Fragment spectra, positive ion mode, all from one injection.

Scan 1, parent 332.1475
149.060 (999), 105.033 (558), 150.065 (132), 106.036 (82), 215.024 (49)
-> C18H18O5, seen as [M+NH4]+; assigned to Diethylene glycol dibenzoate, O=C(OCCOCCOC(=O)c1ccccc1)c1ccccc1. (p = 0.97). It comes off at 38 s.
Chance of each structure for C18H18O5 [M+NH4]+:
  0.97 Diethylene glycol dibenzoate, O=C(OCCOCCOC(=O)c1ccccc1)c1ccccc1
  0.03 other
Fragment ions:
  105.033 C7H5O+ benzoyl
  149.060 C9H9O2+ (*CCOC(=O)c1ccccc1)

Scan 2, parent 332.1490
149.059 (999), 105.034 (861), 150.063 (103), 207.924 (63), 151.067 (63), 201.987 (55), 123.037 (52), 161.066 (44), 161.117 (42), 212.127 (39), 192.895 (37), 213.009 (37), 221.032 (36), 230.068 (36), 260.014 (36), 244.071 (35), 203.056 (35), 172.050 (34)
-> C18H18O5, seen as [M+NH4]+; assigned to Diethylene glycol dibenzoate, O=C(OCCOCCOC(=O)c1ccccc1)c1ccccc1. Likely class: Benzene and substituted derivatives. (p = 0.94). It comes off at 168 s.
Chance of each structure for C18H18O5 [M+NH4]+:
  0.94 Diethylene glycol dibenzoate, O=C(OCCOCCOC(=O)c1ccccc1)c1ccccc1
  0.06 other
Fragment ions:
  105.034 C7H5O+ benzoyl
  149.059 C9H9O2+ (*CCOC(=O)c1ccccc1)
  161.117 C8H17O3+

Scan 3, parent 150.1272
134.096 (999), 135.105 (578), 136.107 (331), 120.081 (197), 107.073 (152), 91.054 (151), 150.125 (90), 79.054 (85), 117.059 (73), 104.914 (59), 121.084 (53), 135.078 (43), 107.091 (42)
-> The ion is C10H16N+. Likely class: Pyridines and derivatives. (p = 1.00). It comes off at 179 s.
Fragment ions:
  79.054 C6H7+ loss of C4H9N
  91.054 C7H7+ loss of C3H9N
  107.073 C7H9N+•
  120.081 C8H10N+ loss of C2H6
  134.096 C9H12N+ loss of CH4
  135.105 C9H13N+•
  150.125 precursor

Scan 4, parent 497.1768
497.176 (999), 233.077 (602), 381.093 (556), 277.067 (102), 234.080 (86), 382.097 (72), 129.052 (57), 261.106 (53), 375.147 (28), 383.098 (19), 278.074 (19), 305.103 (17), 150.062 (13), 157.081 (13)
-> Likely formula C25H30O9 ([M+Na]+, ion C25H30NaO9+). Likely class: Benzene and substituted derivatives. (p = 0.91). It comes off at 359 s.
Fragment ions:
  129.052 C4H10NaO3+
  233.077 C11H14NaO4+
  277.067 C12H14NaO6+
  381.093 C19H18NaO7+
  497.176 precursor

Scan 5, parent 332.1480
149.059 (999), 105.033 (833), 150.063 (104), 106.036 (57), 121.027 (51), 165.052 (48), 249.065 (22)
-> C18H18O5, seen as [M+NH4]+; assigned to Diethylene glycol dibenzoate, O=C(OCCOCCOC(=O)c1ccccc1)c1ccccc1. Likely class: Benzene and substituted derivatives. (p = 0.95). It comes off at 397 s.
Chance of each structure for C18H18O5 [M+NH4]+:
  0.95 Diethylene glycol dibenzoate, O=C(OCCOCCOC(=O)c1ccccc1)c1ccccc1
  0.05 other
Fragment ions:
  105.033 C7H5O+ benzoyl
  121.027 C7H5O2+ (*OC(=O)c1ccccc1)
  149.059 C9H9O2+ (*CCOC(=O)c1ccccc1)

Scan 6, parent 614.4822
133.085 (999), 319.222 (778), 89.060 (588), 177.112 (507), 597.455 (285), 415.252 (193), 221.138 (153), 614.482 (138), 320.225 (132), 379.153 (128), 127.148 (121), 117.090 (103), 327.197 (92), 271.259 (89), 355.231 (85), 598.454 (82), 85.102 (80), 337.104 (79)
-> Likely formula C31H64O10 ([M+NH4]+, ion C31H68NO10+). Likely class: Organooxygen compounds. (p = 0.98). It comes off at 447 s.
Chance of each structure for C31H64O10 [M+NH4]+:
  0.16 CCCCCCCCCCCCCOCCOCCOCCOCCOCCOCCOCCOCCOCCO
  0.05 CC(C)CCCCCCCCCCOCCOCCOCCOCCOCCOCCOCCOCCOCCO
  0.79 other
Fragment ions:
  85.102 C6H13+
  89.060 C4H9O2+
  117.090 C6H13O2+
  127.148 C9H19+
  133.085 C6H13O3+
  177.112 C8H17O4+
  221.138 C10H21O5+
  355.231 C16H35O8+
  415.252 C18H39O10+
  597.455 C31H65O10+ loss of NH3
  598.454 C30H64NO10+ loss of CH4
  614.482 precursor

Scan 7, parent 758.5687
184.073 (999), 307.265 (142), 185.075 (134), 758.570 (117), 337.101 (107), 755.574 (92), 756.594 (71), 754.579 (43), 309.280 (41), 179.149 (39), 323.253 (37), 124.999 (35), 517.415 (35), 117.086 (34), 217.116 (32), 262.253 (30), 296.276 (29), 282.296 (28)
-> PC 34:2, C42H80NO8P, [M+H]+; phosphatidylcholine by its class-specific fragments. It comes off at 657 s.
Fragment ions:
  184.073 C5H15NO4P+
  758.570 precursor

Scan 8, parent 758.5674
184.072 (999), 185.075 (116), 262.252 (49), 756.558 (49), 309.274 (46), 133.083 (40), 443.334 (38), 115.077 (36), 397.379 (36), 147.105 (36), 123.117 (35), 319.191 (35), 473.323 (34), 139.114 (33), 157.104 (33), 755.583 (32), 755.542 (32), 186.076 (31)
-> Fragments are those of a phosphatidylcholine. Mass fits PC 34:2, C42H80NO8P, as [M+H]+. It comes off at 718 s.
Fragment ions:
  184.072 C5H15NO4P+
  262.252 C18H32N+

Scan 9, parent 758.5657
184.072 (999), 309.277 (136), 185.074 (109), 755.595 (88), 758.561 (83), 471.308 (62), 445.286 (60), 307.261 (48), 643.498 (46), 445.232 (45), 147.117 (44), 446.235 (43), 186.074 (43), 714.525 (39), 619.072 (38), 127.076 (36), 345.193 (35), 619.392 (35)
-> Level 3: PC 34:2 | C42H80NO8P | [M+H]+. It comes off at 719 s.
Fragment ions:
  147.117 C11H15+
  184.072 C5H15NO4P+
  309.277 C20H37O2+
  445.232 C22H38O7P+
  471.308 C22H48O8P+

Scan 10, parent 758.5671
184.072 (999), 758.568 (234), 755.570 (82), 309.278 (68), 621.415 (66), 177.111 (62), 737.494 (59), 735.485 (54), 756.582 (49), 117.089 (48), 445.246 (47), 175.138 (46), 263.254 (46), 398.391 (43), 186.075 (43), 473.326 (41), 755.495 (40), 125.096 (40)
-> PC 34:2, C42H80NO8P, [M+H]+; phosphatidylcholine by its class-specific fragments. Only the total of carbons and double bonds is known. It comes off at 746 s.
Fragment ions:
  184.072 C5H15NO4P+
  309.278 C20H37O2+
  758.568 precursor

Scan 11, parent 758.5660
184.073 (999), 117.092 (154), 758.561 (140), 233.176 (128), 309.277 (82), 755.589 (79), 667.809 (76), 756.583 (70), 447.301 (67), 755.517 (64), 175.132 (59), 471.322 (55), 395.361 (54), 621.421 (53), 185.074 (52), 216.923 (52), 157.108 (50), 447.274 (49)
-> Level 3: PC 34:2 | C42H80NO8P | [M+H]+. It comes off at 749 s.
Fragment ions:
  175.132 C9H19O3+
  184.073 C5H15NO4P+
  233.176 C15H23NO+•
  309.277 C20H37O2+
  471.322 C26H48O5P+
  758.561 precursor

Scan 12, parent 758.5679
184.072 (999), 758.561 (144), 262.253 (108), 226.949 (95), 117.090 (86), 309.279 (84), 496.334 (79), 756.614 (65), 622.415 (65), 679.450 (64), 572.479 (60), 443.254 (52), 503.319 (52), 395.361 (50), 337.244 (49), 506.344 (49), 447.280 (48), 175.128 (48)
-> phosphatidylcholine; PC 34:2; C42H80NO8P; [M+H]+. It comes off at 750 s.
Fragment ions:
  117.090 C6H13O2+
  184.072 C5H15NO4P+
  262.253 C18H32N+
  309.279 C20H37O2+
  443.254 C23H40O6P+
  572.479 C33H67NO4P+
  758.561 precursor

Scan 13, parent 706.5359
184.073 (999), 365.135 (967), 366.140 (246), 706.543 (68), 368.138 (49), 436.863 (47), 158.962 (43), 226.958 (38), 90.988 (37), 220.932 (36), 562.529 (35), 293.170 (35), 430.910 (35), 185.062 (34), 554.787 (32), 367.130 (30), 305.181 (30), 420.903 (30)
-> Level 3: PC 30:0 | C38H76NO8P | [M+H]+. It comes off at 798 s.
Fragment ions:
  184.073 C5H15NO4P+
  365.135 C15H26O8P+
  706.543 precursor

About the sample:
Species: Homo sapiens
Mass spectrometer: maXis
Study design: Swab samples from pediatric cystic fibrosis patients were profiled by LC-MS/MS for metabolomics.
Method: maXis LC-MS/MS
Clinical group: pediatric cystic fibrosis
Dataset: Pediatric CF samples
Tags: Cystic fibrosis, pediatric
Repository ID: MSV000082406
